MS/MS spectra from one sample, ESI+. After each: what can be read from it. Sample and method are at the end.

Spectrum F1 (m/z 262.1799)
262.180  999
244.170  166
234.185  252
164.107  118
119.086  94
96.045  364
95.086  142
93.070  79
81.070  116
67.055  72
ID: Composition C16H24NO2+; not identified further. Energy setting: 35.
Annotated peaks: 67.055 C5H7+; 81.070 C6H9+; 93.070 C7H9+; 95.086 C7H11+; 96.045 C5H6NO+; 119.086 C9H11+; 164.107 C10H14NO+; 234.185 C15H24NO+; 244.170 C16H22NO+; 262.180 precursor

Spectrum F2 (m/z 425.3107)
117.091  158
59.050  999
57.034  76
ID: PPG (7), C21H44O8, [M+H]+, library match (level 2). SMILES CC(O)COC(C)COC(C)COC(C)COC(C)COC(C)COC(C)CO. Compound class: Organic oxygen compounds > Organooxygen compounds. Energy setting: 35.
Annotated peaks: 57.034 C3H5O+; 59.050 C3H7O+; 117.091 C6H13O2+

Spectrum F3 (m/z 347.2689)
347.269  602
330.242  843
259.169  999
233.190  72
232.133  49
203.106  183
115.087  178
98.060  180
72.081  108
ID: Likely formula C21H34N2O2 ([M+H]+, ion C21H35N2O2+). Energy setting: 35.
Possible structures for C21H34N2O2 [M+H]+ (probability): 0.18 CC(C)(C)C1=CC(=CCC(=O)NCCCCN)C=C(C(C)(C)C)C1=O (in silico); 0.82 something else
Annotated peaks: 72.081 C4H10N+; 98.060 C5H8NO+; 115.087 C5H11N2O+; 203.106 C13H15O2+; 232.133 C14H18NO2+; 233.190 C16H25O+; 259.169 C17H23O2+; 347.269 precursor

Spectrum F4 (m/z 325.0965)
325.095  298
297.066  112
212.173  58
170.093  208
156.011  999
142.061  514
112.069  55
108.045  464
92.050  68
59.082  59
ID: Likely formula C13H16N4O4S ([M+H]+, ion C13H17N4O4S+). Likely class: Benzene and substituted derivatives. Energy setting: 35.
Possible structures for C13H16N4O4S [M+H]+ (probability): 0.09 CCOc1nc(NS(=O)(=O)c2ccc(N)cc2)cc(OC)n1 (in silico); 0.05 CCOc1cc(NS(=O)(=O)c2ccc(N)cc2)nc(OC)n1 (in silico); 0.03 CCOc1cc(OC)nc(NS(=O)(=O)c2ccc(N)cc2)n1 (in silico); 0.83 something else
Annotated peaks: 92.050 C6H6N+; 108.045 C6H6NO+; 142.061 C5H8N3O2+; 156.011 C6H6NO2S+; 170.093 C7H12N3O2+; 297.066 C11H13N4O4S+; 325.095 precursor

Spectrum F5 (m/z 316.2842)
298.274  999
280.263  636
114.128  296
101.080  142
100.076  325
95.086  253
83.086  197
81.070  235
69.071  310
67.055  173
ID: Composition C18H38NO3+; not identified further. Energy setting: 35.
Annotated peaks: 67.055 C5H7+; 69.071 C5H9+; 81.070 C6H9+; 83.086 C6H11+; 95.086 C7H11+; 100.076 C5H10NO+; 114.128 C7H16N+; 280.263 C18H34NO+; 298.274 C18H36NO2+

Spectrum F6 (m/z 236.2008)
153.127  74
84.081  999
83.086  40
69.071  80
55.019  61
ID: Composition C15H26NO+; not identified further. Energy setting: 35.
Annotated peaks: 55.019 C3H3O+; 69.071 C5H9+; 83.086 C6H11+; 84.081 C5H10N+; 153.127 C10H17O+

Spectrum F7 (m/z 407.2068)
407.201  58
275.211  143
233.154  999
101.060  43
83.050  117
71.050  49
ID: Unknown. Energy setting: 35.

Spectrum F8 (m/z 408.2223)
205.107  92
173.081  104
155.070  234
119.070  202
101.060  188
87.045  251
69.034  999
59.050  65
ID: Likely formula C18H30O9 ([M+NH4]+, ion C18H34NO9+). Likely class: Carboxylic acids and derivatives. Energy setting: 35.
Annotated peaks: 59.050 C3H7O+; 69.034 C4H5O+; 87.045 C4H7O2+; 101.060 C5H9O2+; 119.070 C5H11O3+; 155.070 C8H11O3+; 173.081 C8H13O4+; 205.107 C9H17O5+

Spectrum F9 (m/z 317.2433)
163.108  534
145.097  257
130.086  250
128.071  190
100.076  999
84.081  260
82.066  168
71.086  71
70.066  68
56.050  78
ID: Level 3: related to the [M+H]+ ion of C10:0 N-Acyl Lysine, CCCCCCCCCC(=O)NCCCCC(N)C(=O)O, with +O (+15.9949 Da). Ion C16H33N2O4+, neutral C16H32N2O4. The link is tentative. Energy setting: 35.
Annotated peaks: 71.086 C5H11+; 84.081 C5H10N+; 100.076 C5H10NO+; 130.086 C6H12NO2+; 145.097 C6H13N2O2+; 163.108 C6H15N2O3+

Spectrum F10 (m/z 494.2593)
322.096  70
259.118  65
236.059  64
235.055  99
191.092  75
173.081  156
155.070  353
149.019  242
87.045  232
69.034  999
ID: Likely formula C22H36O11 ([M+NH4]+, ion C22H40NO11+). Likely class: Carboxylic acids and derivatives. Energy setting: 35.
Possible structures for C22H36O11 [M+NH4]+ (probability): 0.19 CCOC(=O)CC(C)OC(=O)CC(C)OC(=O)CC(C)OC(=O)CC(C)OC(=O)CC(C)O (in silico); 0.81 something else
Annotated peaks: 69.034 C4H5O+; 87.045 C4H7O2+; 155.070 C8H11O3+; 173.081 C8H13O4+; 191.092 C8H15O5+; 259.118 C12H19O6+

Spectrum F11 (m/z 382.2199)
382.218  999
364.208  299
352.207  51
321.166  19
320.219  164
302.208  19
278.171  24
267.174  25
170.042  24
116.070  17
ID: No annotation. Energy setting: 35.

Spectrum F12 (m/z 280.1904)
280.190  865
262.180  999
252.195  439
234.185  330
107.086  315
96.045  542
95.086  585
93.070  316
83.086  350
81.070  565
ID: Composition C16H26NO3+; not identified further. Energy setting: 35.
Annotated peaks: 81.070 C6H9+; 83.086 C6H11+; 93.070 C7H9+; 95.086 C7H11+; 96.045 C5H6NO+; 107.086 C8H11+; 234.185 C15H24NO+; 252.195 C15H26NO2+; 262.180 C16H24NO2+; 280.190 precursor

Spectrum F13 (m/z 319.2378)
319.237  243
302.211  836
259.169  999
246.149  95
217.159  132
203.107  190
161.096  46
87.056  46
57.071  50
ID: Likely formula C19H30N2O2 ([M+H]+, ion C19H31N2O2+). Energy setting: 35.
Possible structures for C19H30N2O2 [M+H]+ (probability): 0.18 CC(C)(C)c1cc(C=CC(=O)NCCN)cc(C(C)(C)C)c1O (in silico); 0.03 CC(C)(C)c1cc(C2CC(=O)NCCN2)cc(C(C)(C)C)c1O (in silico); 0.79 something else
Annotated peaks: 57.071 C4H9+; 87.056 C3H7N2O+; 161.096 C11H13O+; 203.107 C13H15O2+; 217.159 C15H21O+; 246.149 C15H20NO2+; 259.169 C17H23O2+; 302.211 C19H28NO2+; 319.237 precursor

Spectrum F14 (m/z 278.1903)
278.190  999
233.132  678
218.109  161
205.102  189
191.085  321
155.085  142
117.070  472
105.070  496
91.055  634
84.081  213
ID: [M+H]+, C20H23N, CN(C)CCC=C1c2ccccc2CCc2ccccc21, Amitriptyline [level 2]. Compound class: Benzenoids > Dibenzocycloheptenes. Energy setting: 35.
Annotated peaks: 84.081 C5H10N+; 91.055 C7H7+ benzyl/tropylium; 105.070 C8H9+; 117.070 C9H9+; 155.085 C12H11+; 191.085 C15H11+; 205.102 C16H13+ from *C=C1c2ccccc2CCc2ccccc21; 218.109 C17H14+•; 233.132 C18H17+; 278.190 precursor

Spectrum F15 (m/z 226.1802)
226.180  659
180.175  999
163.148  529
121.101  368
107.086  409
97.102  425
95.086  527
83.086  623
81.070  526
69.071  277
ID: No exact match. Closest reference: FA 13:1;O2 ([M+H-H2O]+ 227.1642), shifted by -0.9840 (+HN -O). That gives C13H24NO2+. Most simply O replaced by NH (such as acid to amide), position undetermined. The link is tentative. Energy setting: 35.
Annotated peaks: 69.071 C5H9+; 81.070 C6H9+; 83.086 C6H11+; 95.086 C7H11+; 97.102 C7H13+; 107.086 C8H11+; 121.101 C9H13+; 163.148 C12H19+; 180.175 C12H22N+; 226.180 precursor

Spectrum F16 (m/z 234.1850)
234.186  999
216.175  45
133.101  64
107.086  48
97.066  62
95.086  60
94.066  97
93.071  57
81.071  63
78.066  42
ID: Composition C15H24NO+; not identified further. Energy setting: 35.
Annotated peaks: 81.071 C6H9+; 93.071 C7H9+; 94.066 C6H8N+; 95.086 C7H11+; 107.086 C8H11+; 133.101 C10H13+; 216.175 C15H22N+; 234.186 precursor

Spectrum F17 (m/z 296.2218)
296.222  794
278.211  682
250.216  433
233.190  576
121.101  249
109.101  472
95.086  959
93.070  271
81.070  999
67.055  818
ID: Composition C17H30NO3+; not identified further. Energy setting: 35.
Annotated peaks: 67.055 C5H7+; 81.070 C6H9+; 93.070 C7H9+; 95.086 C7H11+; 109.101 C8H13+; 121.101 C9H13+; 233.190 C16H25O+; 250.216 C16H28NO+; 278.211 C17H28NO2+; 296.222 precursor

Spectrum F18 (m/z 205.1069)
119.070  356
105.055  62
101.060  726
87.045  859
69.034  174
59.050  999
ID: Likely formula C9H16O5 ([M+H]+, ion C9H17O5+). Energy setting: 35.
Possible structures for C9H16O5 [M+H]+ (probability): 0.11 [(2R)-4-methoxy-4-oxobutan-2-yl] (3R)-3-hydroxybutanoate, COC(=O)CC(C)OC(=O)CC(C)O (in silico); 0.89 something else
Annotated peaks: 59.050 C3H7O+; 69.034 C4H5O+; 87.045 C4H7O2+; 101.060 C5H9O2+; 105.055 C4H9O3+; 119.070 C5H11O3+

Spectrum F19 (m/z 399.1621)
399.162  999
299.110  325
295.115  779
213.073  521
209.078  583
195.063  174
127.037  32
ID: Likely formula C17H28O9 ([M+Na]+, ion C17H28NaO9+). Energy setting: 35.
Possible structures for C17H28O9 [M+Na]+ (probability): 0.20 COC(=O)CC(C)OC(=O)CC(C)OC(=O)CC(C)OC(=O)CC(C)O (in silico); 0.80 something else
Annotated peaks: 127.037 C4H8NaO3+; 195.063 C8H12NaO4+; 209.078 C9H14NaO4+; 213.073 C8H14NaO5+; 295.115 C13H20NaO6+; 299.110 C12H20NaO7+; 399.162 precursor

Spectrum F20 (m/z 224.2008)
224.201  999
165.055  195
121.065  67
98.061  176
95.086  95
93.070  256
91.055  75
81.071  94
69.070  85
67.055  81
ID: Composition C14H26NO+; not identified further. Energy setting: 35.
Annotated peaks: 67.055 C5H7+; 69.070 C5H9+; 81.071 C6H9+; 91.055 C7H7+; 93.070 C7H9+; 95.086 C7H11+; 98.061 C5H8NO+; 121.065 C8H9O+; 224.201 precursor

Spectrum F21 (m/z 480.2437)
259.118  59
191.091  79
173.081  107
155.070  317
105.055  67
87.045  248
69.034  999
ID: Likely formula C21H34O11 ([M+NH4]+, ion C21H38NO11+). Likely class: Carboxylic acids and derivatives. Energy setting: 35.
Possible structures for C21H34O11 [M+NH4]+ (probability): 0.20 COC(=O)CC(C)OC(=O)CC(C)OC(=O)CC(C)OC(=O)CC(C)OC(=O)CC(C)O (in silico); 0.80 something else
Annotated peaks: 69.034 C4H5O+; 87.045 C4H7O2+; 105.055 C4H9O3+; 155.070 C8H11O3+; 173.081 C8H13O4+; 191.091 C8H15O5+; 259.118 C12H19O6+

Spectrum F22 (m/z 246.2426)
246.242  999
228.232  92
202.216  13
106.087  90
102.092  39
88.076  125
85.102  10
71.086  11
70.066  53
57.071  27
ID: Composition C14H32NO2+; not identified further. Energy setting: 35.
Annotated peaks: 57.071 C4H9+; 71.086 C5H11+; 85.102 C6H13+; 202.216 C12H28NO+; 228.232 C14H30NO+; 246.242 precursor

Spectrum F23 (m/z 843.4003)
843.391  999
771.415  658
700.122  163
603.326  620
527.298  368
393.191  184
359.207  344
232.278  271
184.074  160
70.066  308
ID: Unknown. Energy setting: 35.

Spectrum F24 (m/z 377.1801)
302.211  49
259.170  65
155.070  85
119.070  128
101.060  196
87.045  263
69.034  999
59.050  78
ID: Likely formula C17H28O9 ([M+H]+, ion C17H29O9+). Energy setting: 35.
Possible structures for C17H28O9 [M+H]+ (probability): 0.15 COC(=O)CC(C)OC(=O)CC(C)OC(=O)CC(C)OC(=O)CC(C)O (in silico); 0.03 COC(C)CC(=O)OC(C)CC(=O)OC(C)CC(=O)OC(C)CC(=O)O (in silico); 0.82 something else
Annotated peaks: 59.050 C3H7O+; 69.034 C4H5O+; 87.045 C4H7O2+; 101.060 C5H9O2+; 119.070 C5H11O3+; 155.070 C8H11O3+

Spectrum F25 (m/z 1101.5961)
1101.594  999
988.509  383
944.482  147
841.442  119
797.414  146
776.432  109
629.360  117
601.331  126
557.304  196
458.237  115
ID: Unassigned. Energy setting: 35.

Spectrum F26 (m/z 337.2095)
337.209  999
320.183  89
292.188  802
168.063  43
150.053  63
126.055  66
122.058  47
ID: Likely formula C16H30N2O4 ([M+Na]+, ion C16H30N2NaO4+). Energy setting: 35.
Annotated peaks: 122.058 C5H9NNaO+; 126.055 C6H8NO2+; 150.053 C6H9NNaO2+; 168.063 C6H11NNaO3+; 292.188 C15H27NNaO3+; 320.183 C16H27NNaO4+; 337.209 precursor

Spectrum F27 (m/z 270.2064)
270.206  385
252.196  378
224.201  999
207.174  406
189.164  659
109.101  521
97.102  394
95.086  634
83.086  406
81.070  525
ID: Composition C15H28NO3+; not identified further. Energy setting: 35.
Annotated peaks: 81.070 C6H9+; 83.086 C6H11+; 95.086 C7H11+; 97.102 C7H13+; 109.101 C8H13+; 189.164 C14H21+; 207.174 C14H23O+; 224.201 C14H26NO+; 252.196 C15H26NO2+; 270.206 precursor

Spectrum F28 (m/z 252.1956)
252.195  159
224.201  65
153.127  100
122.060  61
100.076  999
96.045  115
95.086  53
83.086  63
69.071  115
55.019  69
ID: Composition C15H26NO2+; not identified further. Energy setting: 35.
Annotated peaks: 55.019 C3H3O+; 69.071 C5H9+; 83.086 C6H11+; 95.086 C7H11+; 96.045 C5H6NO+; 100.076 C5H10NO+; 122.060 C7H8NO+; 153.127 C10H17O+; 224.201 C14H26NO+; 252.195 precursor

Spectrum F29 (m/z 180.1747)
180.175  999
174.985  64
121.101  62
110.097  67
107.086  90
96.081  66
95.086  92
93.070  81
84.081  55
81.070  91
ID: Composition C12H22N+; not identified further. Possibly formed in the source. Energy setting: 35.
Annotated peaks: 81.070 C6H9+; 84.081 C5H10N+; 93.070 C7H9+; 95.086 C7H11+; 96.081 C6H10N+; 107.086 C8H11+; 110.097 C7H12N+; 121.101 C9H13+; 180.175 precursor

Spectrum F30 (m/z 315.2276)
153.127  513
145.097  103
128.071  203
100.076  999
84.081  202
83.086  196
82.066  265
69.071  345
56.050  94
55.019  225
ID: Likely formula C16H30N2O4 ([M+H]+, ion C16H31N2O4+). Energy setting: 35.
Annotated peaks: 55.019 C3H3O+; 56.050 C3H6N+; 69.071 C5H9+; 82.066 C5H8N+; 83.086 C6H11+; 84.081 C5H10N+; 100.076 C5H10NO+; 128.071 C6H10NO2+; 145.097 C6H13N2O2+; 153.127 C10H17O+

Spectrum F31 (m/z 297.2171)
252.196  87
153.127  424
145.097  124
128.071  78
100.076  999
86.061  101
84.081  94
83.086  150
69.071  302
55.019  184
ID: Composition C16H29N2O3+; not identified further. Energy setting: 35.
Annotated peaks: 55.019 C3H3O+; 69.071 C5H9+; 83.086 C6H11+; 84.081 C5H10N+; 86.061 C4H8NO+; 100.076 C5H10NO+; 128.071 C6H10NO2+; 145.097 C6H13N2O2+; 153.127 C10H17O+; 252.196 C15H26NO2+

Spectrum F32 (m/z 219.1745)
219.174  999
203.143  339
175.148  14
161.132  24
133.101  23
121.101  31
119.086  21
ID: Composition C15H23O+; not identified further. Likely class: Benzene and substituted derivatives. Energy setting: 35.
Annotated peaks: 119.086 C9H11+; 121.101 C9H13+; 133.101 C10H13+; 161.132 C12H17+; 175.148 C13H19+; 203.143 C14H19O+; 219.174 precursor

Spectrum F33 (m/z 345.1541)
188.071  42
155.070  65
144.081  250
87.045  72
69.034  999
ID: Composition C16H25O8+; not identified further. This ion alone may not settle the call. Energy setting: 35.
Annotated peaks: 69.034 C4H5O+; 87.045 C4H7O2+; 155.070 C8H11O3+

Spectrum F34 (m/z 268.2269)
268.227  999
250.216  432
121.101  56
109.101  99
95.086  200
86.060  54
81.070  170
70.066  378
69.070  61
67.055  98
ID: Composition C16H30NO2+; not identified further. Energy setting: 35.
Annotated peaks: 67.055 C5H7+; 69.070 C5H9+; 70.066 C4H8N+; 81.070 C6H9+; 86.060 C4H8NO+; 95.086 C7H11+; 109.101 C8H13+; 121.101 C9H13+; 250.216 C16H28NO+; 268.227 precursor

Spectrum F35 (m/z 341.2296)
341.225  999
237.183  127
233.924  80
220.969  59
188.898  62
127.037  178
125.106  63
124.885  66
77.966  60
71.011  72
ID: Not annotated. Energy setting: 35.

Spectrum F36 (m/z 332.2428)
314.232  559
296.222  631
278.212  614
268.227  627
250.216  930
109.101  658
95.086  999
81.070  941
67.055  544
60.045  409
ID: Likely formula C17H33NO5 ([M+H]+, ion C17H34NO5+). Energy setting: 35.
Annotated peaks: 60.045 C2H6NO+; 67.055 C5H7+; 81.070 C6H9+; 95.086 C7H11+; 109.101 C8H13+; 250.216 C16H28NO+; 268.227 C16H30NO2+; 278.212 C17H28NO2+; 296.222 C17H30NO3+; 314.232 C17H32NO4+

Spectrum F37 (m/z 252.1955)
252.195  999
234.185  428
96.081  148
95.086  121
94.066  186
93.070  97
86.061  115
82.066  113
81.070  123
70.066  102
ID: Composition C15H26NO2+; not identified further. Energy setting: 35.
Annotated peaks: 70.066 C4H8N+; 81.070 C6H9+; 82.066 C5H8N+; 86.061 C4H8NO+; 93.070 C7H9+; 94.066 C6H8N+; 95.086 C7H11+; 96.081 C6H10N+; 234.185 C15H24NO+; 252.195 precursor

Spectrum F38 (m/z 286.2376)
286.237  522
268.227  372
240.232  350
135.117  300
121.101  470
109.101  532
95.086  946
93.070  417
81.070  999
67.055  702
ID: Composition C16H32NO3+; not identified further. Energy setting: 35.
Annotated peaks: 67.055 C5H7+; 81.070 C6H9+; 93.070 C7H9+; 95.086 C7H11+; 109.101 C8H13+; 121.101 C9H13+; 135.117 C10H15+; 240.232 C15H30NO+; 268.227 C16H30NO2+; 286.237 precursor
